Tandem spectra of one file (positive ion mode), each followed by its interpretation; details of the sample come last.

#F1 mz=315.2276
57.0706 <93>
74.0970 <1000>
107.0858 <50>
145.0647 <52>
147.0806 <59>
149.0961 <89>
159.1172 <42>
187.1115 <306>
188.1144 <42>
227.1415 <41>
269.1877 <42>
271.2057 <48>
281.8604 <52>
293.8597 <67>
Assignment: Composition C16H31N2O4+; not identified further. This ion alone may not settle the call. tR 1.4 min.
Peaks: m/z 57.0706 C4H9+; m/z 74.0970 C4H12N+; m/z 107.0858 C8H11+; m/z 145.0647 C10H9O+; m/z 187.1115 C13H15O+

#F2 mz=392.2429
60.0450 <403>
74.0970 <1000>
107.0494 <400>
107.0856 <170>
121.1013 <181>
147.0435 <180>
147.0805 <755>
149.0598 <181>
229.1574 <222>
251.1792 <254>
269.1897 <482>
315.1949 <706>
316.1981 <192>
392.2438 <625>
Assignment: Composition C22H34NO5+; not identified further. Likely class: Prenol lipids. tR 2.5 min.
Peaks: m/z 107.0494 C7H7O+; m/z 107.0856 C8H11+; m/z 147.0435 C9H7O2+; m/z 149.0598 C9H9O2+; m/z 251.1792 C19H23+; m/z 269.1897 C19H25O+; m/z 392.2438 C22H34NO5+ precursor

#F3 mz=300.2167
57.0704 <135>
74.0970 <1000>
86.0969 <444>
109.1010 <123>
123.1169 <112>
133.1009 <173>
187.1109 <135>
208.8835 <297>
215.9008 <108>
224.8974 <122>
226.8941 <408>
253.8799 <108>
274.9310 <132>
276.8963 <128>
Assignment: Composition C16H30NO4+; not identified further. tR 1.9 min.
Peaks: m/z 57.0704 C4H9+; m/z 109.1010 C8H13+; m/z 123.1169 C9H15+

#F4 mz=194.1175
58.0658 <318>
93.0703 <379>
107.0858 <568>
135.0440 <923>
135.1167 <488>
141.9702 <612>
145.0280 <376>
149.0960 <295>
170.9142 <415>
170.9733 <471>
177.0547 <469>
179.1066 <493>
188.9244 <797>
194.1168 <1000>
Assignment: Composition C11H16NO2+; not identified further. tR 2.9 min.
Peaks: m/z 58.0658 C3H8N+; m/z 93.0703 C7H9+; m/z 107.0858 C8H11+ (C3H5NO2 lost); m/z 135.0440 C8H7O2+ (C3H9N lost); m/z 135.1167 C10H15+ (CHNO2 lost); m/z 194.1168 C11H16NO2+ precursor

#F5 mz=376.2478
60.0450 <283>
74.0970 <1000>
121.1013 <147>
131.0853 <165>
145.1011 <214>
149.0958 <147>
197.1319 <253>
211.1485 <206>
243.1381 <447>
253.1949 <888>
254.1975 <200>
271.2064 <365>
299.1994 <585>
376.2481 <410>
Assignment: Composition C22H34NO4+; not identified further. Likely class: Prenol lipids. tR 2.5 min.
Peaks: m/z 197.1319 C15H17+; m/z 211.1485 C16H19+; m/z 243.1381 C16H19O2+; m/z 253.1949 C19H25+; m/z 271.2064 C19H27O+; m/z 376.2481 C22H34NO4+ precursor

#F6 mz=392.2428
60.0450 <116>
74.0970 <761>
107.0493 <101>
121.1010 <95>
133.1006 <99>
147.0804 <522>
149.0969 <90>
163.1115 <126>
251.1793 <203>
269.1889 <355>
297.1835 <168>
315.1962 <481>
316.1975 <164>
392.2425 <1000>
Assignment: Composition C22H34NO5+; not identified further. Likely class: Prenol lipids. tR 2.4 min.
Peaks: m/z 107.0493 C7H7O+; m/z 163.1115 C11H15O+; m/z 251.1793 C19H23+; m/z 315.1962 C20H27O3+ (C2H7NO2 lost); m/z 392.2425 C22H34NO5+ precursor

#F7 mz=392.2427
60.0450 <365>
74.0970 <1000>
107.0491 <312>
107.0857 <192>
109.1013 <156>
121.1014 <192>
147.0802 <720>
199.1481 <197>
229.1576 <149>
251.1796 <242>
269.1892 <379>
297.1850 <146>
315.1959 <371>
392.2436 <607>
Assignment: Composition C22H34NO5+; not identified further. Likely class: Prenol lipids. tR 2.8 min.
Peaks: m/z 107.0491 C7H7O+; m/z 107.0857 C8H11+; m/z 109.1013 C8H13+; m/z 199.1481 C15H19+; m/z 251.1796 C19H23+; m/z 297.1850 C20H25O2+ (C2H9NO3 lost); m/z 315.1959 C20H27O3+ (C2H7NO2 lost); m/z 392.2436 C22H34NO5+ precursor

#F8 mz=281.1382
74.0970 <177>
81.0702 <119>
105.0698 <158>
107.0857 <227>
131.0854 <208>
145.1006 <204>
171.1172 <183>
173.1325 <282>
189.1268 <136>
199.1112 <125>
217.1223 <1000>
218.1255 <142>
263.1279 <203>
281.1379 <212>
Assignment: Ion C15H21O5+, likely [M+H]+ of C15H20O5; structure open. tR 2.8 min.
Peaks: m/z 81.0702 C6H9+; m/z 105.0698 C8H9+; m/z 107.0857 C8H11+; m/z 171.1172 C13H15+; m/z 173.1325 C13H17+; m/z 189.1268 C13H17O+ (C2H4O4 lost); m/z 199.1112 C14H15O+ (CH6O4 lost); m/z 217.1223 C14H17O2+ (CH2O2 + H2O lost); m/z 263.1279 C15H19O4+ (H2O lost); m/z 281.1379 C15H21O5+ precursor

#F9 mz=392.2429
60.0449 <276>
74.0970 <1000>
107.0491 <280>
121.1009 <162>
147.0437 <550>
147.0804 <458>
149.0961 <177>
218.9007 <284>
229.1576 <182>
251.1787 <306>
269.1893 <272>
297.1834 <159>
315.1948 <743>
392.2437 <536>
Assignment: Composition C22H34NO5+; not identified further. Likely class: Prenol lipids. tR 2.6 min.
Peaks: m/z 107.0491 C7H7O+; m/z 147.0437 C9H7O2+; m/z 392.2437 C22H34NO5+ precursor

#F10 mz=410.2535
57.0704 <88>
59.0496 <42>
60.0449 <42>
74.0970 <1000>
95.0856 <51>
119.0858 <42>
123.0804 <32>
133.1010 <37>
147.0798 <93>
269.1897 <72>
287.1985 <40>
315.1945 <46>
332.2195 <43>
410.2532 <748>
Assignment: Composition C22H36NO6+; not identified further. tR 2.6 min.
Peaks: m/z 57.0704 C4H9+; m/z 59.0496 C3H7O+; m/z 60.0449 C2H6NO+; m/z 74.0970 C4H12N+; m/z 95.0856 C7H11+; m/z 119.0858 C9H11+; m/z 269.1897 C19H25O+; m/z 410.2532 C22H36NO6+ precursor

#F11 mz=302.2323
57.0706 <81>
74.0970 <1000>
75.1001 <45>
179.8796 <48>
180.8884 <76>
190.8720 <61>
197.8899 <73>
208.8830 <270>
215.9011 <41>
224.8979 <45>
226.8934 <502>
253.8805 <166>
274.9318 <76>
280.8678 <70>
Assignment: Composition C16H32NO4+; not identified further. tR 1.7 min.
Peaks: m/z 57.0706 C4H9+; m/z 74.0970 C4H12N+

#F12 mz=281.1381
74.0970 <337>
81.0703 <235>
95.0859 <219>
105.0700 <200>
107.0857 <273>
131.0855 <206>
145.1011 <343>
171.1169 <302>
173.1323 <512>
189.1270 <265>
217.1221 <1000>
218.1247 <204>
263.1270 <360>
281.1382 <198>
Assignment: Ion C15H21O5+, likely [M+H]+ of C15H20O5; structure open. tR 3.0 min.
Peaks: m/z 81.0703 C6H9+; m/z 95.0859 C7H11+; m/z 105.0700 C8H9+; m/z 107.0857 C8H11+; m/z 171.1169 C13H15+; m/z 173.1323 C13H17+; m/z 189.1270 C13H17O+ (C2H4O4 lost); m/z 217.1221 C14H17O2+ (CH2O2 + H2O lost); m/z 281.1382 C15H21O5+ precursor

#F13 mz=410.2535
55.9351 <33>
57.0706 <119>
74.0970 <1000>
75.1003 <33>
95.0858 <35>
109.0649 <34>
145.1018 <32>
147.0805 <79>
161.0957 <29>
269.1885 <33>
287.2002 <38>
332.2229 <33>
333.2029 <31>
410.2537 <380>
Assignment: Composition C22H36NO6+; not identified further. tR 2.9 min.
Peaks: m/z 57.0706 C4H9+; m/z 74.0970 C4H12N+; m/z 410.2537 C22H36NO6+ precursor

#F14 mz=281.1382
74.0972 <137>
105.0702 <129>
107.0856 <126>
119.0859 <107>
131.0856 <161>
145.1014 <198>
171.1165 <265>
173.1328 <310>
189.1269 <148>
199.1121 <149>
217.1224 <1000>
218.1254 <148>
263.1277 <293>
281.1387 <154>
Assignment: Ion C15H21O5+, likely [M+H]+ of C15H20O5; structure open. tR 2.9 min.
Peaks: m/z 105.0702 C8H9+; m/z 107.0856 C8H11+; m/z 119.0859 C9H11+; m/z 171.1165 C13H15+; m/z 173.1328 C13H17+; m/z 189.1269 C13H17O+ (C2H4O4 lost); m/z 199.1121 C14H15O+ (CH6O4 lost); m/z 217.1224 C14H17O2+ (CH2O2 + H2O lost); m/z 263.1277 C15H19O4+ (H2O lost); m/z 281.1387 C15H21O5+ precursor

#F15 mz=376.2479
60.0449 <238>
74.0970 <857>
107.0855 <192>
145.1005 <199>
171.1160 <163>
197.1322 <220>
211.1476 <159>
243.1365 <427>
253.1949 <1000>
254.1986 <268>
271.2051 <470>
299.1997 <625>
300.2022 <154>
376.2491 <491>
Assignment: Composition C22H34NO4+; not identified further. Likely class: Prenol lipids. tR 2.6 min.
Peaks: m/z 107.0855 C8H11+; m/z 197.1322 C15H17+; m/z 211.1476 C16H19+; m/z 253.1949 C19H25+; m/z 376.2491 C22H34NO4+ precursor

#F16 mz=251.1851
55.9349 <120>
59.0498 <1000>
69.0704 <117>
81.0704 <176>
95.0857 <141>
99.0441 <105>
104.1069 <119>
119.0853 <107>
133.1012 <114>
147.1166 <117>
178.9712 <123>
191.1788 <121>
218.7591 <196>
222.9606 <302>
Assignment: Ion C12H27O5+, likely [M+H]+ of C12H26O5; structure open. Likely class: Organooxygen compounds. tR 2.4 min.
Peaks: m/z 59.0498 C3H7O+; m/z 69.0704 C5H9+; m/z 81.0704 C6H9+; m/z 95.0857 C7H11+; m/z 99.0441 C5H7O2+; m/z 119.0853 C9H11+
Candidates for C12H26O5 [M+H]+, with the chance of each: Tetrapropylene glycol, CC(O)COC(C)COC(C)COC(C)CO (0.36); not listed (0.64)

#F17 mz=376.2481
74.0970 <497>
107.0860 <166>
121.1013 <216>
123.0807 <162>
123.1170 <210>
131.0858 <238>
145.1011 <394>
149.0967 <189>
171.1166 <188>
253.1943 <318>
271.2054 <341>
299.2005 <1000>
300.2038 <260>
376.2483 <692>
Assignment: Composition C22H34NO4+; not identified further. Likely class: Prenol lipids. tR 2.9 min.
Peaks: m/z 107.0860 C8H11+; m/z 123.0807 C8H11O+; m/z 123.1170 C9H15+; m/z 171.1166 C13H15+; m/z 271.2054 C19H27O+; m/z 299.2005 C20H27O2+ (C2H7NO2 lost); m/z 376.2483 C22H34NO4+ precursor

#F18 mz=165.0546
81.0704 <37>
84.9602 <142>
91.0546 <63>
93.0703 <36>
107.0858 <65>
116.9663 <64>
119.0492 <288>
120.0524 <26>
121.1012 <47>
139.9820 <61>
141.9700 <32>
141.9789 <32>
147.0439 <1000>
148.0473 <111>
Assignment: Composition C9H9O3+; not identified further. tR 2.5 min.
Peaks: m/z 91.0546 C7H7+ (C2H2O3 lost); m/z 119.0492 C8H7O+ (CH2O2 lost); m/z 147.0439 C9H7O2+ (H2O lost)

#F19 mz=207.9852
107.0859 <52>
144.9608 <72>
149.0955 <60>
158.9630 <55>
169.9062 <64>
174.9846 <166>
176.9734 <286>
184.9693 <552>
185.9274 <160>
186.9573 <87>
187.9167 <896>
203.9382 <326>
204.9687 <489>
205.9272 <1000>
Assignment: Not annotated. tR 0.6 min.

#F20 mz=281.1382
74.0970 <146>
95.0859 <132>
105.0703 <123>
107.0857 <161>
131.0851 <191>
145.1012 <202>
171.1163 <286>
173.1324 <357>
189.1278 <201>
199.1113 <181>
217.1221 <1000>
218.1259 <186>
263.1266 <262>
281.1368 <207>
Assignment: Ion C15H21O5+, likely [M+H]+ of C15H20O5; structure open. tR 2.7 min.
Peaks: m/z 95.0859 C7H11+; m/z 105.0703 C8H9+; m/z 107.0857 C8H11+; m/z 171.1163 C13H15+; m/z 173.1324 C13H17+; m/z 189.1278 C13H17O+ (C2H4O4 lost); m/z 199.1113 C14H15O+ (CH6O4 lost); m/z 217.1221 C14H17O2+ (CH2O2 + H2O lost); m/z 281.1368 C15H21O5+ precursor

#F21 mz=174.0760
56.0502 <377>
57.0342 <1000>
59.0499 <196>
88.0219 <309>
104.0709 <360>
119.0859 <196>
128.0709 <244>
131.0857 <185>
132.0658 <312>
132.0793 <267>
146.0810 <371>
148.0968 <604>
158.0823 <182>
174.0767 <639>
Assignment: Composition C7H12NO4+; not identified further. tR 0.5 min.
Peaks: m/z 56.0502 C3H6N+; m/z 57.0342 C3H5O+; m/z 59.0499 C3H7O+; m/z 104.0709 C4H10NO2+ (C3H2O2 lost); m/z 128.0709 C6H10NO2+ (CH2O2 lost); m/z 132.0658 C5H10NO3+ (C2H2O lost); m/z 146.0810 C6H12NO3+ (CO lost); m/z 174.0767 C7H12NO4+ precursor
Candidates for C7H11NO4 [M+H]+, with the chance of each: 2-(2-oxobutanoylamino)propanoic acid, CCC(=O)C(=O)NC(C)C(=O)O (0.12); not listed (0.88)

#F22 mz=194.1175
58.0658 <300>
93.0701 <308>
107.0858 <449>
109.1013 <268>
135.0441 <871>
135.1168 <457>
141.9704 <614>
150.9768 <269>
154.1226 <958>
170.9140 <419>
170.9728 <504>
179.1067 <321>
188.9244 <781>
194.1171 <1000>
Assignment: Composition C11H16NO2+; not identified further. tR 2.7 min.
Peaks: m/z 58.0658 C3H8N+; m/z 93.0701 C7H9+; m/z 107.0858 C8H11+ (C3H5NO2 lost); m/z 109.1013 C8H13+ (C3H3NO2 lost); m/z 135.0441 C8H7O2+ (C3H9N lost); m/z 135.1168 C10H15+ (CHNO2 lost); m/z 194.1171 C11H16NO2+ precursor

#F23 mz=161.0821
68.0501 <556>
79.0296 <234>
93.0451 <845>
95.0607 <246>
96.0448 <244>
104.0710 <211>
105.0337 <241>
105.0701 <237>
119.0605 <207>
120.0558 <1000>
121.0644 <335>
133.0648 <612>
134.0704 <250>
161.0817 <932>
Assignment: Composition C8H9N4+; not identified further. tR 0.5 min.
Peaks: m/z 68.0501 C4H6N+ (C4H3N3 lost); m/z 79.0296 C4H3N2+ (C4H6N2 lost); m/z 93.0451 C5H5N2+ (C3H4N2 lost); m/z 95.0607 C5H7N2+ (C3H2N2 lost); m/z 119.0605 C7H7N2+ (CH2N2 lost); m/z 120.0558 C6H6N3+ (C2H3N lost); m/z 121.0644 C6H7N3+•; m/z 161.0817 C8H9N4+ precursor

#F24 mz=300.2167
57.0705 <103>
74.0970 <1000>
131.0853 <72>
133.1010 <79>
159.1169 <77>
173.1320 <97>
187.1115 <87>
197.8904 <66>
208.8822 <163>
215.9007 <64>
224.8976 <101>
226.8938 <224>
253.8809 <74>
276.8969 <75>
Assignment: Composition C16H30NO4+; not identified further. tR 2.2 min.
Peaks: m/z 57.0705 C4H9+; m/z 173.1320 C13H17+; m/z 187.1115 C13H15O+

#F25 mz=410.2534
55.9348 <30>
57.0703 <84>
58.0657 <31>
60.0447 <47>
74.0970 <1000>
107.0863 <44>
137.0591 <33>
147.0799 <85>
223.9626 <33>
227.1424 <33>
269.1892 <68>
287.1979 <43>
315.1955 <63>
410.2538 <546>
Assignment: Composition C22H36NO6+; not identified further. tR 2.7 min.
Peaks: m/z 57.0703 C4H9+; m/z 60.0447 C2H6NO+; m/z 74.0970 C4H12N+; m/z 107.0863 C8H11+; m/z 315.1955 C20H27O3+ (C2H9NO3 lost); m/z 410.2538 C22H36NO6+ precursor

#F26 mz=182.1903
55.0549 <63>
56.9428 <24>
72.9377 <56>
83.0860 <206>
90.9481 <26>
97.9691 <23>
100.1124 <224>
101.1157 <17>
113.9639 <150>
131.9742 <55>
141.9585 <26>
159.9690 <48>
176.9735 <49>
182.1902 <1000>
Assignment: Composition C12H24N+; not identified further. Likely class: Organonitrogen compounds. tR 2.7 min.
Peaks: m/z 55.0549 C4H7+; m/z 83.0860 C6H11+ (C6H13N lost); m/z 100.1124 C6H14N+ (C6H10 lost); m/z 182.1902 C12H24N+ precursor

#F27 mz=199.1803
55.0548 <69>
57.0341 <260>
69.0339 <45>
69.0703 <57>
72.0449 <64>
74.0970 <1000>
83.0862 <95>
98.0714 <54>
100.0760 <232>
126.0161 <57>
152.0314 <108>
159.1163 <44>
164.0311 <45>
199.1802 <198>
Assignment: Ion C11H23N2O+, likely [M+H]+ of C11H22N2O; structure open. Likely class: Organic carbonic acids and derivatives. tR 0.5 min.
Peaks: m/z 55.0548 C4H7+; m/z 57.0341 C3H5O+; m/z 69.0339 C4H5O+; m/z 69.0703 C5H9+; m/z 72.0449 C3H6NO+; m/z 74.0970 C4H12N+; m/z 83.0862 C6H11+; m/z 100.0760 C5H10NO+ (C6H13N lost); m/z 199.1802 C11H23N2O+ precursor
Candidates for C11H22N2O [M+H]+, with the chance of each: 3-cyclohexyl-1,1-diethylurea, CCN(CC)C(=O)NC1CCCCC1 (0.19); not listed (0.81)

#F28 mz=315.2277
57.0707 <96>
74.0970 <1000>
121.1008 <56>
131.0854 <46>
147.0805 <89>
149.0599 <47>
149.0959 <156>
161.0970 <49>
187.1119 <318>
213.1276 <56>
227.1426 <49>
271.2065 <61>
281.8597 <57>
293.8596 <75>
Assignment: Composition C16H31N2O4+; not identified further. This ion alone may not settle the call. tR 1.5 min.
Peaks: m/z 57.0707 C4H9+; m/z 74.0970 C4H12N+; m/z 149.0599 C9H9O2+; m/z 161.0970 C11H13O+; m/z 187.1119 C13H15O+

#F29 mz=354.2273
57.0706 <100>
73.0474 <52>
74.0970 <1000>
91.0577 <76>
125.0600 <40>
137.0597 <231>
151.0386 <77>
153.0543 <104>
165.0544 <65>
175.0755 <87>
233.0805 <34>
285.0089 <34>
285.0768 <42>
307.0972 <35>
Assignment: Composition C19H32NO5+; not identified further. tR 2.9 min.
Peaks: m/z 57.0706 C4H9+; m/z 137.0597 C8H9O2+; m/z 151.0386 C8H7O3+; m/z 153.0543 C8H9O3+; m/z 165.0544 C9H9O3+; m/z 175.0755 C11H11O2+

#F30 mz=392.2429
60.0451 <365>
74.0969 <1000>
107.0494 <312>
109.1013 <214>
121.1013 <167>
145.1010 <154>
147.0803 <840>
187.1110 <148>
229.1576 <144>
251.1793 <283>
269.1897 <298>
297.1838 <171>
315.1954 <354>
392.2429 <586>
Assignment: Composition C22H34NO5+; not identified further. Likely class: Prenol lipids. tR 2.7 min.
Peaks: m/z 107.0494 C7H7O+; m/z 109.1013 C8H13+; m/z 251.1793 C19H23+; m/z 269.1897 C19H25O+; m/z 315.1954 C20H27O3+ (C2H7NO2 lost); m/z 392.2429 C22H34NO5+ precursor

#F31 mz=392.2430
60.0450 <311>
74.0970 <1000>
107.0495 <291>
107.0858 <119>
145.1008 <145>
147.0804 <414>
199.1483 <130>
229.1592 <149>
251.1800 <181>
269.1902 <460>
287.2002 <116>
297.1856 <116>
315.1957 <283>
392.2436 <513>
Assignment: Composition C22H34NO5+; not identified further. Likely class: Prenol lipids. tR 2.9 min.
Peaks: m/z 107.0495 C7H7O+; m/z 107.0858 C8H11+; m/z 199.1483 C15H19+; m/z 229.1592 C16H21O+; m/z 251.1800 C19H23+; m/z 269.1902 C19H25O+; m/z 287.2002 C19H27O2+; m/z 297.1856 C20H25O2+ (C2H9NO3 lost); m/z 315.1957 C20H27O3+ (C2H7NO2 lost); m/z 392.2436 C22H34NO5+ precursor

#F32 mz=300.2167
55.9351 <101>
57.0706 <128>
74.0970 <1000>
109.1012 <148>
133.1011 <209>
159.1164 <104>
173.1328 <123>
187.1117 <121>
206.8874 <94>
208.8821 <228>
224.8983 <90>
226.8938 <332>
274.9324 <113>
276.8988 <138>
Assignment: Composition C16H30NO4+; not identified further. tR 2.4 min.
Peaks: m/z 57.0706 C4H9+; m/z 109.1012 C8H13+; m/z 173.1328 C13H17+; m/z 187.1117 C13H15O+

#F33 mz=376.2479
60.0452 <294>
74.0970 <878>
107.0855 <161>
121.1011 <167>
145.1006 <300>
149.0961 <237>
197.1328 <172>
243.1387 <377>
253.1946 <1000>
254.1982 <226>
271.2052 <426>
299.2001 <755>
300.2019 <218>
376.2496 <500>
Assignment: Composition C22H34NO4+; not identified further. Likely class: Prenol lipids. tR 2.7 min.
Peaks: m/z 107.0855 C8H11+; m/z 197.1328 C15H17+; m/z 243.1387 C16H19O2+; m/z 253.1946 C19H25+; m/z 271.2052 C19H27O+; m/z 299.2001 C20H27O2+ (C2H7NO2 lost); m/z 376.2496 C22H34NO4+ precursor

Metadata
Source given for the study: environmental samples
Mass spectrometer: Q Exactive HF
Preparation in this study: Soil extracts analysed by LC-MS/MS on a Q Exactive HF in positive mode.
Setting: forest
Method: positive mode LC-MS/MS, Q Exactive HF
Material: forest soil
Data set: Tuebingen Forest Soil Meta-Metabolome
